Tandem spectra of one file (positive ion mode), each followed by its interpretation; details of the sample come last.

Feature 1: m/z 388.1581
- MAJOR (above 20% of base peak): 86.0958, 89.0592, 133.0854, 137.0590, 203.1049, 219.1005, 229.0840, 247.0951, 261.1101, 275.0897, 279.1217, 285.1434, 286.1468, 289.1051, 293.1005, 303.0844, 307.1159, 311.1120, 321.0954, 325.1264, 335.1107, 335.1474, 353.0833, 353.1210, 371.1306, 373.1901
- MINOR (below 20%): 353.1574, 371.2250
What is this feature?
The ion is C17H26NO9+. Eluted at 3.5 min.
Annotated peaks: m/z 89.0592 C4H9O2+; m/z 133.0854 C6H13O3+; m/z 137.0590 C8H9O2+; m/z 203.1049 C13H15O2+; m/z 219.1005 C13H15O3+; m/z 229.0840 C14H13O3+; m/z 247.0951 C14H15O4+; m/z 261.1101 C15H17O4+; m/z 275.0897 C15H15O5+; m/z 279.1217 C15H19O5+; m/z 289.1051 C16H17O5+; m/z 293.1005 C15H17O6+; m/z 303.0844 C16H15O6+; m/z 307.1159 C16H19O6+; m/z 321.0954 C16H17O7+; m/z 325.1264 C16H21O7+; m/z 335.1107 C17H19O7+; m/z 353.1210 C17H21O8+; m/z 371.1306 C17H23O9+

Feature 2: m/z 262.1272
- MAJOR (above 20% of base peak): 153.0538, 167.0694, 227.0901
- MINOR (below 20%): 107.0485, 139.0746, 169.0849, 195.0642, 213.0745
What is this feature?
C11H20NO6+; most likely C11H16O6 as [M+NH4]+. No structure assigned. Eluted at 3.5 min.
Annotated peaks: m/z 107.0485 C7H7O+; m/z 139.0746 C8H11O2+; m/z 153.0538 C8H9O3+; m/z 167.0694 C9H11O3+; m/z 169.0849 C9H13O3+; m/z 213.0745 C10H13O5+; m/z 227.0901 C11H15O5+

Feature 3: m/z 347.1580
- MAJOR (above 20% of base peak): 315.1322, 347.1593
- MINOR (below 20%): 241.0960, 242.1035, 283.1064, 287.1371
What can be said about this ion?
The ion is C18H23N2O5+. Eluted at 3.6 min.
Annotated peaks: m/z 241.0960 C14H13N2O2+; m/z 283.1064 C16H15N2O3+; m/z 287.1371 C16H19N2O3+; m/z 315.1322 C17H19N2O4+; m/z 347.1593 C18H23N2O5+ (precursor)

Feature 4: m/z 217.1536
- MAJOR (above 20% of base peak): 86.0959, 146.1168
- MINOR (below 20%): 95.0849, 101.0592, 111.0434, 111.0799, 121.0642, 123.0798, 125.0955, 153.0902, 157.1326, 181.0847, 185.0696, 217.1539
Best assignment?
C10H21N2O3+; most likely C10H20N2O3 as [M+H]+. No structure assigned. Eluted at 3.6 min.
Annotated peaks: m/z 86.0959 C5H12N+; m/z 95.0849 C7H11+; m/z 111.0434 C6H7O2+; m/z 146.1168 C7H16NO2+; m/z 153.0902 C9H13O2+; m/z 157.1326 C8H17N2O+; m/z 217.1539 C10H21N2O3+ (precursor)

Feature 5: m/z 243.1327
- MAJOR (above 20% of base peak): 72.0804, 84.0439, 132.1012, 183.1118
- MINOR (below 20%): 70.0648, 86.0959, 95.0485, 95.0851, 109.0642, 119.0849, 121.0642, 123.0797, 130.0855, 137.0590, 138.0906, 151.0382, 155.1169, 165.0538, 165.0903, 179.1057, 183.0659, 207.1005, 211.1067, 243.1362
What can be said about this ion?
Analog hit: Pyroglutamylvaline | CC(C)C(NC(=O)C1CCC(=O)N1)C(=O)O | [M+H]+ | delta +14.0157 | +CH2. So [M+H]+ of C11H18N2O4. Suggests one more CH2 (methylated form or homolog). Treat the relationship as a lead only. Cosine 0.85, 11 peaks. Eluted at 3.6 min.
Annotated peaks: m/z 70.0648 C4H8N+; m/z 72.0804 C4H10N+; m/z 84.0439 C4H6NO+; m/z 86.0959 C5H12N+; m/z 119.0849 C9H11+; m/z 130.0855 C6H12NO2+; m/z 132.1012 C6H14NO2+; m/z 138.0906 C8H12NO+; m/z 155.1169 C8H15N2O+; m/z 183.1118 C9H15N2O2+; m/z 211.1067 C10H15N2O3+

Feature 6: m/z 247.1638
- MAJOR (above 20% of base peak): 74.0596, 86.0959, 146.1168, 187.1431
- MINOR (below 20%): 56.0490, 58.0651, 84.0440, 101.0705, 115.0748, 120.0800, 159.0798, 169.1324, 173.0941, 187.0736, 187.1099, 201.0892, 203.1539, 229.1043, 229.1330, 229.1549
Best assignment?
C11H23N2O4+; most likely C11H22N2O4 as [M+H]+. No structure assigned. Class: Carboxylic acids and derivatives. Eluted at 3.6 min.
Annotated peaks: m/z 56.0490 C3H6N+; m/z 74.0596 C3H8NO+; m/z 84.0440 C4H6NO+; m/z 86.0959 C5H12N+; m/z 115.0748 C6H11O2+; m/z 146.1168 C7H16NO2+; m/z 187.1431 C9H19N2O2+
Structure candidates for C11H22N2O4 [M+H]+, most likely first: COC(=O)C(CC(C)C)NC(=O)C(N)C(C)O (in silico) 0.10; CCC(C)C(NC(=O)C(N)C(C)O)C(=O)OC (in silico) 0.03; something else 0.87

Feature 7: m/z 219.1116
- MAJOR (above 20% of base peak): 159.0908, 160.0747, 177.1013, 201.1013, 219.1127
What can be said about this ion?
C12H15N2O2+; most likely C12H14N2O2 as [M+H]+. No structure assigned. Class: Indoles and derivatives. Eluted at 3.6 min.
Annotated peaks: m/z 159.0908 C10H11N2+; m/z 160.0747 C10H10NO+; m/z 177.1013 C10H13N2O+; m/z 201.1013 C12H13N2O+; m/z 219.1127 C12H15N2O2+ (precursor)
Structure candidates for C12H14N2O2 [M+H]+, most likely first: N-Acetylserotonin, CC(=O)NCCc1c[nH]c2ccc(O)cc12 0.11; 3a-acetoxyl-1,2,3,3a,8,8a-hexahydropyrrolo-[2,3-b]indol, CC(=O)OC12CCNC1Nc1ccccc12 0.03; something else 0.86

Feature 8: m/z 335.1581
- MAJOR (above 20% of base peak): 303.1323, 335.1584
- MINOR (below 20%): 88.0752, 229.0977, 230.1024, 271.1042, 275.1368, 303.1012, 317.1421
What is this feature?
The ion is C17H23N2O5+. Eluted at 3.7 min.
Annotated peaks: m/z 88.0752 C4H10NO+; m/z 275.1368 C15H19N2O3+; m/z 303.1323 C16H19N2O4+; m/z 335.1584 C17H23N2O5+ (precursor)

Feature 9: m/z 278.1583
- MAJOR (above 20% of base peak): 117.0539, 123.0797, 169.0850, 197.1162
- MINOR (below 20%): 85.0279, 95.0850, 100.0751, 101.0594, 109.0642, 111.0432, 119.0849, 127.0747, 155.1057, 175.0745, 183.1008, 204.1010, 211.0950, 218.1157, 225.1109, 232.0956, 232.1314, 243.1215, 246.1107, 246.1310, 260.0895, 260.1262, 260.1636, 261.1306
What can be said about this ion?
C12H24NO6+; most likely C12H20O6 as [M+NH4]+. No structure assigned. Eluted at 3.7 min.
Annotated peaks: m/z 85.0279 C4H5O2+; m/z 95.0850 C7H11+; m/z 101.0594 C5H9O2+; m/z 109.0642 C7H9O+; m/z 111.0432 C6H7O2+; m/z 117.0539 C5H9O3+; m/z 119.0849 C9H11+; m/z 123.0797 C8H11O+; m/z 127.0747 C7H11O2+; m/z 155.1057 C9H15O2+; m/z 169.0850 C9H13O3+; m/z 175.0745 C11H11O2+; m/z 183.1008 C10H15O3+; m/z 197.1162 C11H17O3+; m/z 211.0950 C11H15O4+; m/z 225.1109 C12H17O4+; m/z 243.1215 C12H19O5+

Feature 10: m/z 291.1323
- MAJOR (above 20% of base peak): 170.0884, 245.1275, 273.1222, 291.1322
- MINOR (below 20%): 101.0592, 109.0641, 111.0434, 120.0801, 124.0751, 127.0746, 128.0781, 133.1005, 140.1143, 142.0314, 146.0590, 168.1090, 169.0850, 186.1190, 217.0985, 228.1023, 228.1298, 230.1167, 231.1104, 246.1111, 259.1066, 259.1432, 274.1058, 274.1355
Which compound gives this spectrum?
The ion is C15H19N2O4+. Eluted at 3.7 min.
Annotated peaks: m/z 101.0592 C5H9O2+; m/z 109.0641 C7H9O+; m/z 111.0434 C6H7O2+; m/z 120.0801 C8H10N+; m/z 124.0751 C7H10NO+; m/z 127.0746 C7H11O2+; m/z 133.1005 C10H13+; m/z 146.0590 C9H8NO+; m/z 169.0850 C9H13O3+; m/z 230.1167 C14H16NO2+; m/z 245.1275 C14H17N2O2+; m/z 246.1111 C14H16NO3+; m/z 259.1066 C14H15N2O3+; m/z 273.1222 C15H17N2O3+; m/z 274.1058 C15H16NO4+; m/z 291.1322 C15H19N2O4+ (precursor)

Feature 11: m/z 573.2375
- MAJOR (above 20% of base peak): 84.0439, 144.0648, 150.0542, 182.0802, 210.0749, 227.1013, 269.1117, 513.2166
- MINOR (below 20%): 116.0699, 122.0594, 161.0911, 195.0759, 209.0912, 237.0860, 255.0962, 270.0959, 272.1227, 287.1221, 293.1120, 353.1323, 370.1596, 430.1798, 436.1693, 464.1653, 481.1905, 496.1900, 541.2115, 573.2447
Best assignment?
The ion is C24H37N4O12+. Eluted at 3.7 min.
Annotated peaks: m/z 84.0439 C4H6NO+; m/z 116.0699 C5H10NO2+; m/z 122.0594 C7H8NO+; m/z 144.0648 C6H10NO3+; m/z 150.0542 C8H8NO2+; m/z 161.0911 C6H13N2O3+; m/z 182.0802 C9H12NO3+; m/z 209.0912 C10H13N2O3+; m/z 210.0749 C10H12NO4+; m/z 227.1013 C10H15N2O4+; m/z 255.0962 C11H15N2O5+; m/z 269.1117 C12H17N2O5+; m/z 270.0959 C12H16NO6+; m/z 287.1221 C12H19N2O6+; m/z 353.1323 C16H21N2O7+; m/z 370.1596 C16H24N3O7+; m/z 430.1798 C18H28N3O9+; m/z 436.1693 C20H26N3O8+; m/z 481.1905 C21H29N4O9+; m/z 496.1900 C22H30N3O10+; m/z 513.2166 C22H33N4O10+; m/z 541.2115 C23H33N4O11+

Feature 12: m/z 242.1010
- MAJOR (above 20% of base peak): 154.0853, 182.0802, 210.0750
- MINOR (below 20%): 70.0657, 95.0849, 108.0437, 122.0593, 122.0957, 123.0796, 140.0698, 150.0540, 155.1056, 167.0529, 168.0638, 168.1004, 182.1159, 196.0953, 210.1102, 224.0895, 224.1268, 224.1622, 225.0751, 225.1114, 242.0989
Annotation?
C11H16NO5+; most likely C11H15NO5 as [M+H]+. No structure assigned. Eluted at 3.8 min.
Annotated peaks: m/z 122.0593 C7H8NO+; m/z 122.0957 C8H12N+; m/z 123.0796 C8H11O+; m/z 140.0698 C7H10NO2+; m/z 150.0540 C8H8NO2+; m/z 154.0853 C8H12NO2+; m/z 155.1056 C9H15O2+; m/z 168.0638 C8H10NO3+; m/z 168.1004 C9H14NO2+; m/z 182.0802 C9H12NO3+; m/z 196.0953 C10H14NO3+; m/z 210.0750 C10H12NO4+; m/z 242.0989 C11H16NO5+ (precursor)

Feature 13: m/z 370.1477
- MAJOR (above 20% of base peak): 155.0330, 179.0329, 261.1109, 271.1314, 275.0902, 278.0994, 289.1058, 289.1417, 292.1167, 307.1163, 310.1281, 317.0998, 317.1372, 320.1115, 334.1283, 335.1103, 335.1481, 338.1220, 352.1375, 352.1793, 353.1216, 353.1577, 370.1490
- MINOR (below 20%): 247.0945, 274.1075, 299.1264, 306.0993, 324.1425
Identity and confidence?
The ion is C17H24NO8+. Eluted at 3.8 min.
Annotated peaks: m/z 155.0330 C7H7O4+; m/z 179.0329 C9H7O4+; m/z 247.0945 C14H15O4+; m/z 261.1109 C15H17O4+; m/z 275.0902 C15H15O5+; m/z 289.1058 C16H17O5+; m/z 292.1167 C15H18NO5+; m/z 307.1163 C16H19O6+; m/z 317.0998 C17H17O6+; m/z 320.1115 C16H18NO6+; m/z 324.1425 C16H22NO6+; m/z 335.1103 C17H19O7+; m/z 338.1220 C16H20NO7+; m/z 352.1375 C17H22NO7+; m/z 353.1216 C17H21O8+; m/z 370.1490 C17H24NO8+ (precursor)

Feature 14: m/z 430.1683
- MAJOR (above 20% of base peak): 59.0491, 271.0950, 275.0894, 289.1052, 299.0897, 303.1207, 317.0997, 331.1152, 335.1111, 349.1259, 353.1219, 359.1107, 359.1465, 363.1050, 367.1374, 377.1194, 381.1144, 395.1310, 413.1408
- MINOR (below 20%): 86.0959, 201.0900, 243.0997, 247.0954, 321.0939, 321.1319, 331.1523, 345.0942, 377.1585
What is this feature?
C19H28NO10+; most likely C19H24O10 as [M+NH4]+. No structure assigned. Eluted at 3.8 min.
Annotated peaks: m/z 59.0491 C3H7O+; m/z 201.0900 C13H13O2+; m/z 247.0954 C14H15O4+; m/z 271.0950 C16H15O4+; m/z 289.1052 C16H17O5+; m/z 299.0897 C17H15O5+; m/z 303.1207 C17H19O5+; m/z 317.0997 C17H17O6+; m/z 321.1319 C17H21O6+; m/z 331.1152 C18H19O6+; m/z 335.1111 C17H19O7+; m/z 345.0942 C18H17O7+; m/z 349.1259 C18H21O7+; m/z 353.1219 C17H21O8+; m/z 359.1107 C19H19O7+; m/z 363.1050 C18H19O8+; m/z 367.1374 C18H23O8+; m/z 395.1310 C19H23O9+; m/z 413.1408 C19H25O10+

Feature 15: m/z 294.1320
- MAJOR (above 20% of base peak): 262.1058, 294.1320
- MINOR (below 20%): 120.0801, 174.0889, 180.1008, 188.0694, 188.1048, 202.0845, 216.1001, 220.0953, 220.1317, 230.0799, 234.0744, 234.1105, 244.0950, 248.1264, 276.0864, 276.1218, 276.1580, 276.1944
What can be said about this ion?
C15H20NO5+; most likely C15H19NO5 as [M+H]+. No structure assigned. Eluted at 3.8 min.
Annotated peaks: m/z 120.0801 C8H10N+; m/z 180.1008 C10H14NO2+; m/z 188.0694 C11H10NO2+; m/z 202.0845 C12H12NO2+; m/z 216.1001 C13H14NO2+; m/z 220.1317 C13H18NO2+; m/z 230.0799 C13H12NO3+; m/z 234.1105 C13H16NO3+; m/z 248.1264 C14H18NO3+; m/z 262.1058 C14H16NO4+; m/z 276.1218 C15H18NO4+; m/z 294.1320 C15H20NO5+ (precursor)

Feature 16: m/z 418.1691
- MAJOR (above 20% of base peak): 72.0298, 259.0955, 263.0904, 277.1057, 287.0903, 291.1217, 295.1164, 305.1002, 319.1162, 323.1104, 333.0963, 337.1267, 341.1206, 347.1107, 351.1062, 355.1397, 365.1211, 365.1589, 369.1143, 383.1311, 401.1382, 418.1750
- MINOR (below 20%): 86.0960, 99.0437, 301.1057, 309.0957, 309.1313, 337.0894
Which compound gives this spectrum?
C18H28NO10+; most likely C18H24O10 as [M+NH4]+. No structure assigned. Eluted at 3.8 min.
Annotated peaks: m/z 99.0437 C5H7O2+; m/z 259.0955 C15H15O4+; m/z 277.1057 C15H17O5+; m/z 287.0903 C16H15O5+; m/z 291.1217 C16H19O5+; m/z 295.1164 C15H19O6+; m/z 301.1057 C17H17O5+; m/z 305.1002 C16H17O6+; m/z 309.0957 C15H17O7+; m/z 309.1313 C16H21O6+; m/z 319.1162 C17H19O6+; m/z 323.1104 C16H19O7+; m/z 337.0894 C16H17O8+; m/z 337.1267 C17H21O7+; m/z 341.1206 C16H21O8+; m/z 347.1107 C18H19O7+; m/z 351.1062 C17H19O8+; m/z 365.1211 C18H21O8+; m/z 383.1311 C18H23O9+

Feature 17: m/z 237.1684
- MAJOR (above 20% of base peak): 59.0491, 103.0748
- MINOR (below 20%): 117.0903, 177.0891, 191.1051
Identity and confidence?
C11H25O5+; most likely C11H24O5 as [M+H]+. No structure assigned. Eluted at 3.9 min.
Annotated peaks: m/z 59.0491 C3H7O+; m/z 103.0748 C5H11O2+; m/z 117.0903 C6H13O2+

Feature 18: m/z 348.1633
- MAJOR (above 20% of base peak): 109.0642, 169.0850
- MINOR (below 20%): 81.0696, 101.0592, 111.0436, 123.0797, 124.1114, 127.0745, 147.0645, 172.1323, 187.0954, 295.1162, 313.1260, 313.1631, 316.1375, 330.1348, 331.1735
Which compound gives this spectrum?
C15H26NO8+; most likely C15H22O8 as [M+NH4]+. No structure assigned. Eluted at 3.9 min.
Annotated peaks: m/z 101.0592 C5H9O2+; m/z 109.0642 C7H9O+; m/z 111.0436 C6H7O2+; m/z 123.0797 C8H11O+; m/z 127.0745 C7H11O2+; m/z 147.0645 C6H11O4+; m/z 169.0850 C9H13O3+; m/z 187.0954 C9H15O4+; m/z 313.1260 C15H21O7+; m/z 316.1375 C14H22NO7+

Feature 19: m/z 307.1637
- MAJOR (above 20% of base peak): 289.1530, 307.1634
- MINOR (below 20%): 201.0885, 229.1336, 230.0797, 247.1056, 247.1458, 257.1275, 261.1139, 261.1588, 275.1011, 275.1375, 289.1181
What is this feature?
C16H23N2O4+; most likely C16H22N2O4 as [M+H]+. No structure assigned. Eluted at 3.9 min.
Annotated peaks: m/z 247.1056 C13H15N2O3+; m/z 261.1588 C15H21N2O2+; m/z 275.1375 C15H19N2O3+; m/z 289.1530 C16H21N2O3+; m/z 307.1634 C16H23N2O4+ (precursor)

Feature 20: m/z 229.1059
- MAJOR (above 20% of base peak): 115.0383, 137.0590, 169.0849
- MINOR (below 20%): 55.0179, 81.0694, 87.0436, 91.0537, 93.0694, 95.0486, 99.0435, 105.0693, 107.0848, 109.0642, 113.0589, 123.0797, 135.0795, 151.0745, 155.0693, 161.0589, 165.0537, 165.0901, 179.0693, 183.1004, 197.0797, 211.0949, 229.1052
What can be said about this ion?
C11H17O5+; most likely C11H16O5 as [M+H]+. No structure assigned. Eluted at 3.9 min.
Annotated peaks: m/z 55.0179 C3H3O+; m/z 87.0436 C4H7O2+; m/z 93.0694 C7H9+; m/z 99.0435 C5H7O2+; m/z 105.0693 C8H9+; m/z 109.0642 C7H9O+; m/z 115.0383 C5H7O3+; m/z 123.0797 C8H11O+; m/z 137.0590 C8H9O2+; m/z 151.0745 C9H11O2+; m/z 165.0537 C9H9O3+; m/z 165.0901 C10H13O2+; m/z 169.0849 C9H13O3+; m/z 179.0693 C10H11O3+; m/z 197.0797 C10H13O4+; m/z 211.0949 C11H15O4+; m/z 229.1052 C11H17O5+ (precursor)

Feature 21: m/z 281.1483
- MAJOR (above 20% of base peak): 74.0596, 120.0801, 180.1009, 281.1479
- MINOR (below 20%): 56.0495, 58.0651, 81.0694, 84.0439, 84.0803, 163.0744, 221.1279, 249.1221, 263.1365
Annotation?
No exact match. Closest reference: H-Thr-Phe-OH, CC(O)C(N)C(=O)NC(Cc1ccccc1)C(=O)O ([M+H]+ 267.1339), shifted by +14.0157 (+CH2). That gives C14H20N2O4 ([M+H]+). The formula is firmer than the structure. Eluted at 3.9 min.
Annotated peaks: m/z 56.0495 C3H6N+; m/z 58.0651 C3H8N+; m/z 74.0596 C3H8NO+; m/z 84.0439 C4H6NO+; m/z 84.0803 C5H10N+; m/z 120.0801 C8H10N+; m/z 163.0744 C10H11O2+; m/z 180.1009 C10H14NO2+; m/z 221.1279 C12H17N2O2+; m/z 249.1221 C13H17N2O3+; m/z 281.1479 C14H21N2O4+ (precursor)

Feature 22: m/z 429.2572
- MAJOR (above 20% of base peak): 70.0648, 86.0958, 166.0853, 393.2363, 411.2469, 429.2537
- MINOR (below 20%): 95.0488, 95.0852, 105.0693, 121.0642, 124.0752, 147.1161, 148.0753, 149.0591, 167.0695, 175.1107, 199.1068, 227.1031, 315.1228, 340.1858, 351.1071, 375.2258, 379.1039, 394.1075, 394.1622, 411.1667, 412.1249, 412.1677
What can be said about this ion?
C21H37N2O7+; most likely C21H36N2O7 as [M+H]+. No structure assigned. Eluted at 3.9 min.
Annotated peaks: m/z 70.0648 C4H8N+; m/z 86.0958 C5H12N+; m/z 95.0488 C6H7O+; m/z 95.0852 C7H11+; m/z 105.0693 C8H9+; m/z 121.0642 C8H9O+; m/z 124.0752 C7H10NO+; m/z 147.1161 C11H15+; m/z 148.0753 C9H10NO+; m/z 149.0591 C9H9O2+; m/z 166.0853 C9H12NO2+; m/z 167.0695 C9H11O3+; m/z 175.1107 C12H15O+; m/z 199.1068 C9H15N2O3+; m/z 340.1858 C18H28O6+•; m/z 375.2258 C21H31N2O4+; m/z 393.2363 C21H33N2O5+; m/z 411.2469 C21H35N2O6+; m/z 429.2537 C21H37N2O7+ (precursor)

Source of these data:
Listed for the study as a whole: environmental samples, Synechococcus
Acquired on: Q Exactive Plus
Preparation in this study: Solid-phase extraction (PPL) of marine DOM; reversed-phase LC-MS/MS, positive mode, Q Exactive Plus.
Sample: material: marine dissolved organic matter; method: positive mode MS2, Q Exactive Plus
Study: DOM Inter-Laboratory-LCMS-2021-Lab030
MassIVE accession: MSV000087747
